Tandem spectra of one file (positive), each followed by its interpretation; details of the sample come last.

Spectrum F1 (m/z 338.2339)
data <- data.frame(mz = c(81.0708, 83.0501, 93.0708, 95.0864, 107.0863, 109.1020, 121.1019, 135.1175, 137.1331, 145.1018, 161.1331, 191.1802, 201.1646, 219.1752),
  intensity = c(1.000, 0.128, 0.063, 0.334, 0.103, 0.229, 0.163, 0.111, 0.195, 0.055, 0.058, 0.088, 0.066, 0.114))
Ion formula C19H32NO4+; adduct and structure open. Confidence 1.00. It comes off at 414 s.
Fragment ions: 81.0708 = C6H9+ | 83.0501 = C5H7O+ | 93.0708 = C7H9+ | 95.0864 = C7H11+ | 107.0863 = C8H11+ | 109.1020 = C8H13+ | 121.1019 = C9H13+ | 135.1175 = C10H15+ | 137.1331 = C10H17+ | 145.1018 = C11H13+ (loss of C8H19NO4) | 161.1331 = C12H17+ (loss of C7H15NO4) | 191.1802 = C14H23+ (loss of C5H9NO4) | 201.1646 = C15H21+ (loss of C4H11NO4) | 219.1752 = C15H23O+ (loss of C4H9NO3)

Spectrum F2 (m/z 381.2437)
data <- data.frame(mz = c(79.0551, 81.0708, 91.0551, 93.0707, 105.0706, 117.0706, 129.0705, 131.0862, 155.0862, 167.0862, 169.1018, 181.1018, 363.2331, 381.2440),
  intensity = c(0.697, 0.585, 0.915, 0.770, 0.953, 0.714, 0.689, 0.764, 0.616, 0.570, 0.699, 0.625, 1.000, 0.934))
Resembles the [M+H-2H2O]+ spectrum of Iloprost (CC#CCC(C)C(O)C=CC1C(O)CC2CC(=CCCCC(=O)O)CC21, m/z 325.2162); the precursor differs by +C3H4O. That gives C25H33O3+. The link is tentative. It comes off at 409 s.
Fragment ions: 79.0551 = C6H7+ | 81.0708 = C6H9+ | 91.0551 = C7H7+ | 93.0707 = C7H9+ | 105.0706 = C8H9+ | 117.0706 = C9H9+ | 129.0705 = C10H9+ | 131.0862 = C10H11+ | 155.0862 = C12H11+ | 167.0862 = C13H11+ | 169.1018 = C13H13+ | 181.1018 = C14H13+ | 363.2331 = C25H31O2+ (loss of H2O) | 381.2440 = precursor

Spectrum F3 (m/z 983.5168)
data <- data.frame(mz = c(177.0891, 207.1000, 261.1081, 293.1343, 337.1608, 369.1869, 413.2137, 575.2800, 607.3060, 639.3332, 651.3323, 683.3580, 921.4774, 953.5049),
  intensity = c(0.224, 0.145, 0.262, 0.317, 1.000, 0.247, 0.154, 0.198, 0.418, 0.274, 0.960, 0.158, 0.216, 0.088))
Not annotated. It comes off at 417 s.

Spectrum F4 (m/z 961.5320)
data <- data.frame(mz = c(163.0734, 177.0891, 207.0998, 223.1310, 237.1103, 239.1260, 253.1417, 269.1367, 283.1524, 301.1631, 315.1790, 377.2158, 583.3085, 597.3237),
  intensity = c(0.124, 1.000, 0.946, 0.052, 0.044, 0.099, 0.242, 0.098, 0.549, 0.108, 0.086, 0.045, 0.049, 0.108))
Not annotated. It comes off at 416 s.

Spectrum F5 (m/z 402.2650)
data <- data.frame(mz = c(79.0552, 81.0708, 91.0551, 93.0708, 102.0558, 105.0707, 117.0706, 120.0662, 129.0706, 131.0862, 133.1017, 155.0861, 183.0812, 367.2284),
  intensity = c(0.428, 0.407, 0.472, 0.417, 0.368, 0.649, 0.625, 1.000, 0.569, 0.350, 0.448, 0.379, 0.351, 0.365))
Ion formula C24H36NO4+; adduct and structure open. Confidence 1.00. It comes off at 417 s.
Fragment ions: 79.0552 = C6H7+ | 81.0708 = C6H9+ | 91.0551 = C7H7+ | 93.0708 = C7H9+ | 105.0707 = C8H9+ | 117.0706 = C9H9+ | 129.0706 = C10H9+ | 131.0862 = C10H11+ | 133.1017 = C10H13+ | 155.0861 = C12H11+ | 183.0812 = C13H11O+ | 367.2284 = C24H31O3+ (loss of H2O + NH3)

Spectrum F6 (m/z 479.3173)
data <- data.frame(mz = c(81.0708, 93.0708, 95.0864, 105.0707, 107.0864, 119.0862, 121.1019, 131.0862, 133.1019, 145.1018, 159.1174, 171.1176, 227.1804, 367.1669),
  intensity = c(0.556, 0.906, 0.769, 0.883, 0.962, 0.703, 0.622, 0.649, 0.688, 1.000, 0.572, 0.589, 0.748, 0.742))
Tentative composition C31H43O4+. Confidence 0.79. It comes off at 417 s.
Fragment ions: 81.0708 = C6H9+ | 93.0708 = C7H9+ | 95.0864 = C7H11+ | 105.0707 = C8H9+ | 107.0864 = C8H11+ | 119.0862 = C9H11+ | 121.1019 = C9H13+ | 131.0862 = C10H11+ | 133.1019 = C10H13+ | 145.1018 = C11H13+ | 159.1174 = C12H15+ | 171.1176 = C13H15+ | 227.1804 = C17H23+

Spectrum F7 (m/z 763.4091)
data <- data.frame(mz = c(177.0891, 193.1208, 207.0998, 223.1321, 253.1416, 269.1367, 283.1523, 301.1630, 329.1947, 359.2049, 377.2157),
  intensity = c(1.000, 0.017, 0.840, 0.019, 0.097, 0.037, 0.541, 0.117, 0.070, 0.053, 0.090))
No confident match or formula. It comes off at 416 s.

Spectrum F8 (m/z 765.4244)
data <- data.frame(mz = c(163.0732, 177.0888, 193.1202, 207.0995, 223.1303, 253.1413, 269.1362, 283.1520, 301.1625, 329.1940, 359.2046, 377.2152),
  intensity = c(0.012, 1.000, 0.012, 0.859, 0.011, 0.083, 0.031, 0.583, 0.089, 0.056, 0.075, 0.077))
Unknown. It comes off at 412 s.

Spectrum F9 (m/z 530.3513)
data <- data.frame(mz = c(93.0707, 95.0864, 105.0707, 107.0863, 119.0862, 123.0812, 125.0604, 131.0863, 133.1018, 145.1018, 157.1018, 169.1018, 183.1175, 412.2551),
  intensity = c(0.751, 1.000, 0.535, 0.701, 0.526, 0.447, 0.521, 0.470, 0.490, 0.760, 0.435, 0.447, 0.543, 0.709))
C31H48NO6+ fits the precursor and fragments; [M+NH4]+ of C31H44O6. Structure not assigned. It comes off at 418 s.
Fragment ions: 93.0707 = C7H9+ | 95.0864 = C7H11+ | 105.0707 = C8H9+ | 107.0863 = C8H11+ | 119.0862 = C9H11+ | 123.0812 = C8H11O+ | 125.0604 = C7H9O2+ | 131.0863 = C10H11+ | 133.1018 = C10H13+ | 145.1018 = C11H13+ | 157.1018 = C12H13+ | 169.1018 = C13H13+ | 183.1175 = C14H15+

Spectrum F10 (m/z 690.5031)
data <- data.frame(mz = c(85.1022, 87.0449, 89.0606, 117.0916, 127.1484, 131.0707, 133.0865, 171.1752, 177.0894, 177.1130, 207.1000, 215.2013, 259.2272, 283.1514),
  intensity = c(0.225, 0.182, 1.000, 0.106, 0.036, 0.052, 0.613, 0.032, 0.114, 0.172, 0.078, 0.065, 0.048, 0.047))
Ion C33H72NO13+, likely [M+NH4]+ of C33H68O13; structure open. Class: Organooxygen compounds. Confidence 0.94. It comes off at 418 s.
Possible structures for C33H68O13 [M+NH4]+ (probability): CCCCCCCCCOCCOCCOCCOCCOCCOCCOCCOCCOCCOCCOCCOCCO 0.53 | something else 0.47
Fragment ions: 85.1022 = C6H13+ | 87.0449 = C4H7O2+ | 89.0606 = C4H9O2+ | 117.0916 = C6H13O2+ | 131.0707 = C6H11O3+ | 133.0865 = C6H13O3+ | 177.1130 = C8H17O4+ | 215.2013 = C13H27O2+ | 259.2272 = C15H31O3+

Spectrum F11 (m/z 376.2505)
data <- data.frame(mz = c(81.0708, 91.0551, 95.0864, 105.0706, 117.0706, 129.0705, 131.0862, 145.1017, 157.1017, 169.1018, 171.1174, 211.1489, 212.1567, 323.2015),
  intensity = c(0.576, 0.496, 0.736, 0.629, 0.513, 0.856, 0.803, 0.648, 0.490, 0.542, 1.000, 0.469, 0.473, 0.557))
Ion formula C22H34NO4+; adduct and structure open. Confidence 1.00. It comes off at 418 s.
Fragment ions: 81.0708 = C6H9+ | 91.0551 = C7H7+ | 95.0864 = C7H11+ | 105.0706 = C8H9+ | 117.0706 = C9H9+ | 129.0705 = C10H9+ | 131.0862 = C10H11+ | 145.1017 = C11H13+ | 157.1017 = C12H13+ | 169.1018 = C13H13+ | 171.1174 = C13H15+ | 211.1489 = C16H19+ (loss of C6H15NO4) | 212.1567 = C16H20+• | 323.2015 = C22H27O2+ (loss of 2 H2O + NH3)

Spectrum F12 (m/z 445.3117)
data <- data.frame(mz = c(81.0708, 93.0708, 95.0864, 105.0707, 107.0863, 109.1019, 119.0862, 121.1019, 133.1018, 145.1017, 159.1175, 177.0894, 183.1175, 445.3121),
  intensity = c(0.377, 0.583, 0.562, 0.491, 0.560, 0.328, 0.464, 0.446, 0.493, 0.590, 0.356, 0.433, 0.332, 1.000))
Tentative composition C31H41O2+. Confidence 0.55. It comes off at 416 s.
Fragment ions: 81.0708 = C6H9+ | 93.0708 = C7H9+ | 95.0864 = C7H11+ | 105.0707 = C8H9+ | 107.0863 = C8H11+ | 109.1019 = C8H13+ | 119.0862 = C9H11+ | 121.1019 = C9H13+ | 133.1018 = C10H13+ | 145.1017 = C11H13+ | 159.1175 = C12H15+ | 183.1175 = C14H15+ | 445.3121 = precursor

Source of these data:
Listed for the study as a whole: Epicoccum, Bacillus
Mass spectrometer: Q Exactive
Preparation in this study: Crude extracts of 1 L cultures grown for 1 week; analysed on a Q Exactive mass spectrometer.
Sample: material: crude extract of culture; time: 1 week
Study: Florida Citrus Strains crude extracts - 02212020
